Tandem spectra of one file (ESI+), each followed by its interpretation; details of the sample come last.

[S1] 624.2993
strong (>30%): 229.1186 [C10H17N2O4+] 496.2401 [C22H34N5O8+]
medium (5-30%): 86.0600 [C4H8NO+] 114.0549 [C5H8NO2+] 127.0866 132.0655 [C5H10NO3+] 155.0815 171.0766 [C7H11N2O3+] 183.0766 [C8H11N2O3+] 211.1080 [C10H15N2O3+] 226.1191 [C10H16N3O3+] 268.1297 286.1405 300.1561 339.1662 378.1784 [C17H24N5O5+] 396.1887 [C17H26N5O6+] 399.1884 [C17H27N4O7+] 493.2406 [C22H33N6O7+] 624.2988 [precursor]
weak (<5%): 89.1074 131.0815 142.0494 143.0815 203.1030 242.1141 250.1194 299.1357 325.1507 365.1831 368.1931 383.1932 [C17H27N4O6+] 409.1724 422.2038 553.2613
-> Ion C27H42N7O10+, likely [M+H]+ of C27H41N7O10; structure open. Confidence 0.97. It comes off at 1.0 min.

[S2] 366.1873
strong (>30%): 144.0656 [C6H10NO3+] 162.0761 [C6H12NO4+] 163.1078 [C6H15N2O3+] 187.1078 [C8H15N2O3+] 205.1185 [C8H17N2O4+]
medium (5-30%): 68.0495 [C4H6N+] 70.0651 [C4H8N+] 83.0604 [C4H7N2+] 84.0444 [C4H6NO+] 84.0807 [C5H10N+] 86.0600 [C4H8NO+] 98.0601 [C5H8NO+] 102.0549 [C4H8NO2+] 110.0600 [C6H8NO+] 110.0711 [C5H8N3+] 112.1120 [C7H14N+] 115.0390 [C5H7O3+] 126.0549 [C6H8NO2+] 129.1023 [C6H13N2O+] 129.1388 [C7H17N2+] 145.0973 [C6H13N2O2+] 151.0865 [C8H11N2O+] 169.0973 [C8H13N2O2+] 170.0812 [C8H12NO3+] 186.0761 [C8H12NO4+] 204.0867 [C8H14NO5+]
weak (<5%): 72.0444 74.0600 [C3H8NO+] 82.0652 [C5H8N+] 85.0285 [C4H5O2+] 86.0963 97.0284 99.0554 [C4H7N2O+] 116.0707 128.0706 134.0598 [C8H8NO+]
-> Ion C14H28N3O8+, likely [M+H]+ of C14H27N3O8; structure open. Confidence 0.93. It comes off at 1.0 min.

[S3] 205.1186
strong (>30%): 60.0443 [C2H6NO+] 68.0493 [C4H6N+] 70.0650 [C4H8N+] 82.0650 [C5H8N+] 84.0443 [C4H6NO+] 85.0395 [C3H5N2O+] 86.0599 [C4H8NO+] 110.0600 [C6H8NO+ loss of C2H9NO3] 120.0808 141.0659 [C6H9N2O2+ loss of C2H8O2]
medium (5-30%): 56.0494 [C3H6N+] 57.0334 [C3H5O+] 58.0651 [C3H8N+] 69.0334 [C4H5O+] 69.0446 [C3H5N2+] 72.0442 [C3H6NO+] 72.0806 [C4H10N+] 74.0599 [C3H8NO+] 80.0494 [C5H6N+] 83.0490 [C5H7O+] 83.0602 [C4H7N2+] 84.0806 [C5H10N+] 85.0283 [C4H5O2+] 91.0541 [C7H7+] 94.0286 [C5H4NO+] 98.0600 [C5H8NO+] 99.0553 [C4H7N2O+] 102.0549 [C4H8NO2+] 103.0541 106.0650 [C7H8N+ loss of CH9NO4] 113.0709 [C5H9N2O+ loss of C3H8O3] 126.0549 [C6H8NO2+ loss of C2H9NO2] 128.0707 [C6H10NO2+ loss of C2H7NO2] 134.0602 [C8H8NO+ loss of H9NO3] 151.0868 [C8H11N2O+ loss of 3 H2O] 187.1082 [C8H15N2O3+ loss of H2O]
-> Composition C8H17N2O4+; not identified further. Confidence 0.99. It comes off at 1.0 min.

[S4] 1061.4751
strong (>30%): 187.1077 [C8H15N2O3+] 531.2404
medium (5-30%): 127.0864 155.0814 244.1293 [C10H18N3O4+] 327.1299 345.1770 513.2302
weak (<5%): 141.0662 159.0764 [C6H11N2O3+] 187.0712 [C7H11N2O4+] 252.0970 270.1100 301.1147 327.1670 345.1391 424.1826 442.1957 549.1988 550.2010 551.2123 622.1896
-> Ion C42H69N12O20+, likely [2M+H]+ of C21H34N6O10; structure open. Class: Polypeptides. This ion alone may not settle the call. Confidence 0.90. It comes off at 1.0 min.

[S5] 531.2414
strong (>30%): 187.1081 [C8H15N2O3+]
medium (5-30%): 127.0866 141.0659 [C6H9N2O2+] 155.0816 159.0766 [C6H11N2O3+] 187.0717 [C7H11N2O4+] 244.1301 [C10H18N3O4+] 327.1304 [C13H19N4O6+] 345.1784
weak (<5%): 74.0599 252.0988 270.1095 327.1681
-> Ion C21H35N6O10+, likely [M+H]+ of C21H34N6O10; structure open. Confidence 0.98. It comes off at 1.0 min.

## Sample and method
Sample origin: Burkholderia
Mass spectrometer: Orbitrap ID-X
Sample: medium: 2S4G; extract: XAD resin; method: Orbitrap ID-X LC-MS/MS
Data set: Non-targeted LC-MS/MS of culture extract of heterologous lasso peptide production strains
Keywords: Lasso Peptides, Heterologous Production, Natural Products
